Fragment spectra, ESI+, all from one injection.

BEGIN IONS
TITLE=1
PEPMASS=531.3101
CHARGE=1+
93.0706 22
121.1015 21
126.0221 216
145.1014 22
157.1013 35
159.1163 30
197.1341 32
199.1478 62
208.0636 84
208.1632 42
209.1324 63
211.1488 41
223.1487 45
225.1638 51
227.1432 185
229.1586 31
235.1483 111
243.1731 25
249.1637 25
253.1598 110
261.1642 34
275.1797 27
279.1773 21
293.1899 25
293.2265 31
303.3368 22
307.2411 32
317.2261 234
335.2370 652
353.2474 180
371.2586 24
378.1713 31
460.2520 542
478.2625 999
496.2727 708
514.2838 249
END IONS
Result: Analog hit: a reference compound | CC(CCC(=O)O)C1CCC2C3C(O)CC4CC(NCCS(=O)(=O)O)CCC4(C)C3CC(O)C12C | [M+NH4]+ | delta -2.0157 | -H2. That gives C26H43NO7S ([M+NH4]+). The scaffold is a hypothesis. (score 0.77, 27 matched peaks). Eluted at 2.9 min. CE 30.
Fragment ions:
- m/z 514.2838 C26H44NO7S+
- m/z 496.2727 C26H42NO6S+
- m/z 478.2625 C26H40NO5S+
- m/z 460.2520 C26H38NO4S+
- m/z 307.2411 C15H35N2O2S+
- m/z 253.1598 C18H21O+
- m/z 227.1432 C16H19O+
- m/z 225.1638 C17H21+
- m/z 223.1487 C17H19+
- m/z 211.1488 C16H19+
- m/z 199.1478 C15H19+
- m/z 159.1163 C12H15+
- m/z 157.1013 C12H13+
- m/z 145.1014 C11H13+
- m/z 126.0221 C2H8NO3S+
- m/z 121.1015 C9H13+
- m/z 93.0706 C7H9+

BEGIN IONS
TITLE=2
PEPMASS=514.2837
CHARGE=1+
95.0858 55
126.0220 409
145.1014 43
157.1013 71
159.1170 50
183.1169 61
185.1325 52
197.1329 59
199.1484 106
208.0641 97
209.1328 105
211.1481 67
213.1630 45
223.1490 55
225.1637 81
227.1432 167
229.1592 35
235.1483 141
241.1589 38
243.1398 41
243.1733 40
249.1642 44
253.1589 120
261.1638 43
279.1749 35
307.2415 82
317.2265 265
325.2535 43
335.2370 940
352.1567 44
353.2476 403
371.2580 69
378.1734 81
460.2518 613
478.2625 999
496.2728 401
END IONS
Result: The ion is C26H44NO7S+. (p = 1.00). Eluted at 2.9 min. CE 30.
Fragment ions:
- m/z 496.2728 C26H42NO6S+
- m/z 478.2625 C26H40NO5S+
- m/z 460.2518 C26H38NO4S+
- m/z 371.2580 C24H35O3+
- m/z 353.2476 C24H33O2+
- m/z 335.2370 C24H31O+
- m/z 325.2535 C23H33O+
- m/z 317.2265 C24H29+
- m/z 307.2415 C23H31+
- m/z 261.1638 C20H21+
- m/z 253.1589 C18H21O+
- m/z 249.1642 C19H21+
- m/z 235.1483 C18H19+
- m/z 227.1432 C16H19O+
- m/z 225.1637 C17H21+
- m/z 223.1490 C17H19+
- m/z 213.1630 C16H21+
- m/z 211.1481 C16H19+
- m/z 209.1328 C16H17+
- m/z 208.0641 C7H14NO4S+
- m/z 199.1484 C15H19+
- m/z 197.1329 C15H17+
- m/z 185.1325 C14H17+
- m/z 183.1169 C14H15+
- m/z 159.1170 C12H15+
- m/z 157.1013 C12H13+
- m/z 145.1014 C11H13+
- m/z 126.0220 C2H8NO3S+
- m/z 95.0858 C7H11+

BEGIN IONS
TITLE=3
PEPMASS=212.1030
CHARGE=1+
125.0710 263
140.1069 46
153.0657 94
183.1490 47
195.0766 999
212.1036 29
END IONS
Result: Likely formula C9H13N3O3 ([M+H]+, ion C9H14N3O3+). (p = 0.93). Eluted at 2.8 min. CE 30.
Fragment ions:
- m/z 212.1036 C9H14N3O3+ precursor
- m/z 195.0766 C9H11N2O3+
- m/z 153.0657 C7H9N2O2+
- m/z 140.1069 C8H14NO+
- m/z 125.0710 C6H9N2O+
Candidates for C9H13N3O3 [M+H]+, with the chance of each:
- NC(=O)CC1NC(=O)C2CCCN2C1=O (in silico): 21%
- none of these: 79%

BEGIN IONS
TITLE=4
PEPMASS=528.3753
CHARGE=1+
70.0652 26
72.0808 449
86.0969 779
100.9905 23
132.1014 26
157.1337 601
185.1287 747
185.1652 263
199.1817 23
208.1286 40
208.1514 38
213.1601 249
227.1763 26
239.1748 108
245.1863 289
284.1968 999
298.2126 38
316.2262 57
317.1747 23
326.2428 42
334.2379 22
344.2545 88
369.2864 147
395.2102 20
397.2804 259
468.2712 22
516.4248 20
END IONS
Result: Likely formula C26H49N5O6 ([M+H]+, ion C26H50N5O6+). (p = 0.99). Eluted at 2.8 min. CE 30.
Fragment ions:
- m/z 397.2804 C20H37N4O4+
- m/z 369.2864 C19H37N4O3+
- m/z 344.2545 C17H34N3O4+
- m/z 284.1968 C14H26N3O3+
- m/z 245.1863 C12H25N2O3+
- m/z 239.1748 C13H23N2O2+
- m/z 213.1601 C11H21N2O2+
- m/z 185.1652 C10H21N2O+
- m/z 185.1287 C9H17N2O2+
- m/z 157.1337 C8H17N2O+
- m/z 86.0969 C5H12N+
- m/z 72.0808 C4H10N+

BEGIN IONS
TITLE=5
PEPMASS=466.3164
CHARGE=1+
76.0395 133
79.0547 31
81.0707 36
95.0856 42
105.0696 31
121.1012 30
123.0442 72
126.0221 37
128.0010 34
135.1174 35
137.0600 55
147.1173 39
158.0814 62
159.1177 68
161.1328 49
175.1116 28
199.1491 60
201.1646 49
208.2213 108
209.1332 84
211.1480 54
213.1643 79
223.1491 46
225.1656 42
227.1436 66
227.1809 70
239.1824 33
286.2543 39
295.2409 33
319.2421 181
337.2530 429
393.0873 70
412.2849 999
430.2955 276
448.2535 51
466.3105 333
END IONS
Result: Tentative: glycocholic acid (C26H43NO6, [M+H]+), CC(CCC(=O)NCC(=O)O)C1CCC2C3C(O)CC4CC(O)CCC4(C)C3CC(O)C12C, or a close isomer. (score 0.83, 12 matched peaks). Eluted at 2.8 min. CE 30.
Fragment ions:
- m/z 430.2955 C26H40NO4+
- m/z 412.2849 C26H38NO3+
- m/z 337.2530 C24H33O+
- m/z 319.2421 C24H31+
- m/z 227.1436 C16H19O+
- m/z 213.1643 C16H21+
- m/z 209.1332 C16H17+
- m/z 199.1491 C15H19+
- m/z 159.1177 C12H15+
- m/z 158.0814 C7H12NO3+
- m/z 76.0395 C2H6NO2+

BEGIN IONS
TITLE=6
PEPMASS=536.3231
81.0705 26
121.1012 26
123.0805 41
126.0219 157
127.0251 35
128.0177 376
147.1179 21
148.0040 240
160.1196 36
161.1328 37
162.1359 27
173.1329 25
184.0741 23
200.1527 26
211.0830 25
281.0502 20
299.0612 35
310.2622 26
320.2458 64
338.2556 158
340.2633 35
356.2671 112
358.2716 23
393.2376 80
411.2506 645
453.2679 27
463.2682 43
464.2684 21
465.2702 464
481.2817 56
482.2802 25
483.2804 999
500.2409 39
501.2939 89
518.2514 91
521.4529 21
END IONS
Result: Unknown. Eluted at 2.8 min. CE 30.

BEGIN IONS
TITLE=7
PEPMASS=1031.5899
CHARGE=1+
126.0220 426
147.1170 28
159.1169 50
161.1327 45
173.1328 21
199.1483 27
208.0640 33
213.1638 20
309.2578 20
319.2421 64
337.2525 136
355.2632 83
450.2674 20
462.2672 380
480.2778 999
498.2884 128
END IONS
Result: The ion is C52H91N2O14S2+. (p = 1.00). Eluted at 2.9 min. CE 30.
Fragment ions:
- m/z 498.2884 C26H44NO6S+
- m/z 480.2778 C26H42NO5S+
- m/z 462.2672 C26H40NO4S+
- m/z 355.2632 C24H35O2+
- m/z 161.1327 C12H17+
- m/z 159.1169 C12H15+
- m/z 126.0220 C2H8NO3S+
Candidates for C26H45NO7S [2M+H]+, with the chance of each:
- taurohyocholic acid, CC(CCC(=O)NCCS(=O)(=O)O)C1CCC2C3C(O)C(O)C4CC(O)CCC4(C)C3CCC12C: 30%
- none of these: 70%

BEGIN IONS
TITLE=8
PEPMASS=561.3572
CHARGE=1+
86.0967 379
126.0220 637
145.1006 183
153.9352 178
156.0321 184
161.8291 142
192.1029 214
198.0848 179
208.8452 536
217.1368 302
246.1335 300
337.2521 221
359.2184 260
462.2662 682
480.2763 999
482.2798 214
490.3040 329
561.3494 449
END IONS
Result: Not annotated. Eluted at 2.9 min. CE 30.

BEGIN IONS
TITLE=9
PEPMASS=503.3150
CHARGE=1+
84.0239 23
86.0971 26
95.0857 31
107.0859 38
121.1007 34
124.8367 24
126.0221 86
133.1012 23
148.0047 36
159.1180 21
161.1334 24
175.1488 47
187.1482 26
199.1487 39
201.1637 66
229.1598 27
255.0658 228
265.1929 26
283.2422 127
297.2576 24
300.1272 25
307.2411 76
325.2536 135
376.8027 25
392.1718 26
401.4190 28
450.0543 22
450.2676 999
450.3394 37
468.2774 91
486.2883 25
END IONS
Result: [M+NH4]+ of C25H43NO6S: CC(CC(=O)NCCS(=O)(=O)O)C1CCC2C3C(O)CC4CC(O)CCC4(C)C3CCC12C, or an isomer much like it. (p = 0.90). Eluted at 2.8 min. CE 30.
Fragment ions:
- m/z 468.2774 C25H42NO5S+
- m/z 450.2676 C25H40NO4S+
- m/z 325.2536 C23H33O+
- m/z 307.2411 C15H35N2O2S+
- m/z 201.1637 C15H21+
- m/z 175.1488 C13H19+
- m/z 126.0221 C2H8NO3S+
Candidates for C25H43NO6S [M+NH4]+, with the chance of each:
- CC(CC(=O)NCCS(=O)(=O)O)C1CCC2C3C(O)CC4CC(O)CCC4(C)C3CCC12C: 41%
- CC(CC(=O)NCCS(=O)(=O)O)C1CCC2C1C(C)CC1C2C(O)CC2CC(O)CCC21C: 12%
- CC12CCC(O)CC1CCC1C2CC(O)C2(C)C(CCCC(=O)NCCS(=O)(=O)O)CCC12: 6%
- none of these: 41%

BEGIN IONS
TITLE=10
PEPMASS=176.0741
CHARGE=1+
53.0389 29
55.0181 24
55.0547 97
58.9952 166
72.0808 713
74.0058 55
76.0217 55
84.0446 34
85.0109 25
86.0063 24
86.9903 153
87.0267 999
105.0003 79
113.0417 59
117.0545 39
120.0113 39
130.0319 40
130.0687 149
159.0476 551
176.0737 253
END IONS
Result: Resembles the [M+H]+ spectrum of S-allyl-L-cysteine (C=CCSCC(N)C(=O)O, m/z 162.0583); the precursor differs by +CH2. Formula C7H13NO2S, [M+H]+. Treat the relationship as a lead only. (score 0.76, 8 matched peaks). Eluted at 2.8 min. CE 30.
Fragment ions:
- m/z 176.0737 C7H14NO2S+ precursor
- m/z 159.0476 C7H11O2S+
- m/z 130.0687 C6H12NS+
- m/z 120.0113 C3H6NO2S+
- m/z 113.0417 C6H9S+
- m/z 87.0267 C4H7S+
- m/z 86.9903 C3H3OS+
- m/z 74.0058 C2H4NS+
- m/z 58.9952 C2H3S+
- m/z 55.0547 C4H7+

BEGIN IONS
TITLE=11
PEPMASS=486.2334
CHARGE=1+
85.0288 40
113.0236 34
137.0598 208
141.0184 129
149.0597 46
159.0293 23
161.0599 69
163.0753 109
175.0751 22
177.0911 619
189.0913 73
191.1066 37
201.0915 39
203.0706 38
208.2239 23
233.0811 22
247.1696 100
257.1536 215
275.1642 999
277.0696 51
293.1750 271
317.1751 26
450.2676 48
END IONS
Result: Likely formula C23H32O10 ([M+NH4]+, ion C23H36NO10+). (p = 0.97). Eluted at 2.8 min. CE 30.
Fragment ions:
- m/z 293.1750 C17H25O4+
- m/z 275.1642 C17H23O3+
- m/z 257.1536 C17H21O2+
- m/z 247.1696 C16H23O2+
- m/z 189.0913 C12H13O2+
- m/z 177.0911 C11H13O2+
- m/z 163.0753 C10H11O2+
- m/z 161.0599 C10H9O2+
- m/z 149.0597 C9H9O2+
- m/z 141.0184 C6H5O4+
- m/z 137.0598 C8H9O2+

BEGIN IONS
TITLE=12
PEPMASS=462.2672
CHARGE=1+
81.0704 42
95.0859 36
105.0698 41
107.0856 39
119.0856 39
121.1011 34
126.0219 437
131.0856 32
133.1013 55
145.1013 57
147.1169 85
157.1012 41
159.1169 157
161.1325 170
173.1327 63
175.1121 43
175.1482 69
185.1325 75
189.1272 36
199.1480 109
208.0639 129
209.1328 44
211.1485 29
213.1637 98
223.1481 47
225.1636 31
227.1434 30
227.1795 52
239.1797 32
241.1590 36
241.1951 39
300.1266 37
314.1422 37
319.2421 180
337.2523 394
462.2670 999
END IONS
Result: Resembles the [M+H-2H2O]+ spectrum of taurohyocholic acid (CC(CCC(=O)NCCS(=O)(=O)O)C1CCC2C3C(O)C(O)C4CC(O)CCC4(C)C3CCC12C, m/z 480.2778); the precursor differs by -H2O. Ion formula C26H40NO4S+. The scaffold is a hypothesis. Possibly an in-source product of scan 7. Eluted at 2.8 min. CE 30.
Fragment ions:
- m/z 462.2670 C26H40NO4S+ precursor
- m/z 337.2523 C24H33O+
- m/z 319.2421 C24H31+
- m/z 239.1797 C18H23+
- m/z 227.1795 C17H23+
- m/z 227.1434 C16H19O+
- m/z 223.1481 C17H19+
- m/z 213.1637 C16H21+
- m/z 209.1328 C16H17+
- m/z 208.0639 C7H14NO4S+
- m/z 199.1480 C15H19+
- m/z 189.1272 C13H17O+
- m/z 185.1325 C14H17+
- m/z 175.1482 C13H19+
- m/z 175.1121 C12H15O+
- m/z 173.1327 C13H17+
- m/z 161.1325 C12H17+
- m/z 159.1169 C12H15+
- m/z 157.1012 C12H13+
- m/z 147.1169 C11H15+
- m/z 145.1013 C11H13+
- m/z 133.1013 C10H13+
- m/z 126.0219 C2H8NO3S+
- m/z 121.1011 C9H13+
- m/z 119.0856 C9H11+
- m/z 107.0856 C8H11+
- m/z 105.0698 C8H9+
- m/z 95.0859 C7H11+
- m/z 81.0704 C6H9+

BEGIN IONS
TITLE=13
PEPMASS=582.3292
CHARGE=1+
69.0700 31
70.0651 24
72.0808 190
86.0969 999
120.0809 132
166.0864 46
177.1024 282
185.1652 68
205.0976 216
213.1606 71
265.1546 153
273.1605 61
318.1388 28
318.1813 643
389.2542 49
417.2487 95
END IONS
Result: Likely formula C31H43N5O6 ([M+H]+, ion C31H44N5O6+). (p = 1.00). Eluted at 2.8 min. CE 30.
Fragment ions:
- m/z 389.2542 C21H33N4O3+
- m/z 318.1813 C17H24N3O3+
- m/z 273.1605 C16H21N2O2+
- m/z 265.1546 C14H21N2O3+
- m/z 213.1606 C11H21N2O2+
- m/z 205.0976 C11H13N2O2+
- m/z 185.1652 C10H21N2O+
- m/z 177.1024 C10H13N2O+
- m/z 166.0864 C9H12NO2+
- m/z 120.0809 C8H10N+
- m/z 86.0969 C5H12N+
- m/z 72.0808 C4H10N+
Candidates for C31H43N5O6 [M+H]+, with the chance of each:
- CCC(C)C(NC(=O)C(Cc1ccccc1)NC(=O)CN)C(=O)NC(C(=O)NC(Cc1ccccc1)C(=O)O)C(C)C (in silico): 20%
- none of these: 80%

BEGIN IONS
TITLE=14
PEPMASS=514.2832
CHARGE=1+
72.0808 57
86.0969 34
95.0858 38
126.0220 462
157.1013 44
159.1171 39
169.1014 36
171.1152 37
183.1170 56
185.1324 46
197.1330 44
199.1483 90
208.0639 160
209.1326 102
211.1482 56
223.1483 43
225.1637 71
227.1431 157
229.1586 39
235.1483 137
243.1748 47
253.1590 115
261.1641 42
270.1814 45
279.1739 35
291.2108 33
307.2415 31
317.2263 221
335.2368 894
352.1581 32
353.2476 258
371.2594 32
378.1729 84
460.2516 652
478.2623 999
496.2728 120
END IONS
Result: The ion is C26H44NO7S+. (p = 1.00). Eluted at 2.8 min. CE 30.
Fragment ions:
- m/z 496.2728 C26H42NO6S+
- m/z 478.2623 C26H40NO5S+
- m/z 460.2516 C26H38NO4S+
- m/z 353.2476 C24H33O2+
- m/z 335.2368 C24H31O+
- m/z 317.2263 C24H29+
- m/z 261.1641 C20H21+
- m/z 253.1590 C18H21O+
- m/z 243.1748 C17H23O+
- m/z 235.1483 C18H19+
- m/z 227.1431 C16H19O+
- m/z 225.1637 C17H21+
- m/z 223.1483 C17H19+
- m/z 211.1482 C16H19+
- m/z 209.1326 C16H17+
- m/z 208.0639 C7H14NO4S+
- m/z 199.1483 C15H19+
- m/z 197.1330 C15H17+
- m/z 185.1324 C14H17+
- m/z 183.1170 C14H15+
- m/z 157.1013 C12H13+
- m/z 126.0220 C2H8NO3S+
- m/z 72.0808 C4H10N+

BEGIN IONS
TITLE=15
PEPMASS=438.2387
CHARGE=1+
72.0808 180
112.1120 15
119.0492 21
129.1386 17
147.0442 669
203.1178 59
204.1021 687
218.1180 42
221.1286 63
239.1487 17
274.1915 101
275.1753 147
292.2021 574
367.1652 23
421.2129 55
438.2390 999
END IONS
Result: The ion is C25H32N3O4+. (p = 1.00). Eluted at 2.9 min. CE 30.
Fragment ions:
- m/z 438.2390 C25H32N3O4+ precursor
- m/z 421.2129 C25H29N2O4+
- m/z 292.2021 C16H26N3O2+
- m/z 275.1753 C16H23N2O2+
- m/z 274.1915 C16H24N3O+
- m/z 221.1286 C12H17N2O2+
- m/z 218.1180 C13H16NO2+
- m/z 204.1021 C12H14NO2+
- m/z 203.1178 C12H15N2O+
- m/z 147.0442 C9H7O2+
- m/z 72.0808 C4H10N+

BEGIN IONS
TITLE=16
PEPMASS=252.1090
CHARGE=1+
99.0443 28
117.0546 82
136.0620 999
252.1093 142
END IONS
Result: Putatively Deoxyadenosine (C10H13N5O3, [M+H]+): n1cn(C2CC(O)C(CO)O2)c2ncnc(N)c12 No standard was run, so an isomer is possible. Eluted at 2.9 min. CE 30.
Fragment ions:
- m/z 252.1093 C10H14N5O3+ precursor
- m/z 136.0620 C5H6N5+ protonated adenine
- m/z 117.0546 C5H9O3+ (piece *C1CC(O)C(CO)O1)
- m/z 99.0443 C5H7O2+

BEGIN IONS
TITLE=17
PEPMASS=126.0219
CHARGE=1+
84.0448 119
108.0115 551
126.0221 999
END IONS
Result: The ion is C2H8NO3S+. Possibly formed in the source. (p = 0.93). Eluted at 2.9 min. CE 30.
Fragment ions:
- m/z 126.0221 C2H8NO3S+ precursor
- m/z 108.0115 C2H6NO2S+

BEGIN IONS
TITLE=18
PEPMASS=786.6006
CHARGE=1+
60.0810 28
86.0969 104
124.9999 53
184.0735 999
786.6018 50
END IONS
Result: Lipid: PC 36:2 (C44H84NO8P, [M+H]+). Sum composition; the individual chains are not resolved. Eluted at 2.9 min. CE 30.
Fragment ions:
- m/z 786.6018 C44H85NO8P+ precursor
- m/z 184.0735 C5H15NO4P+
- m/z 124.9999 C2H6O4P+
- m/z 86.0969 C5H12N+

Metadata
Acquired on: Thermo Q Exactive HF hybrid Orbitrap
Preparation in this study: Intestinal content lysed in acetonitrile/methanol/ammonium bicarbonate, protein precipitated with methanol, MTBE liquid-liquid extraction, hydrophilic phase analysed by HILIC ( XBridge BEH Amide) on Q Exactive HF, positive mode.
Run type: pooled QC
Run details: chromatography: HILIC; XBridge BEH Amide (100 x 2.1mm,2.5um); material: Feces
Study: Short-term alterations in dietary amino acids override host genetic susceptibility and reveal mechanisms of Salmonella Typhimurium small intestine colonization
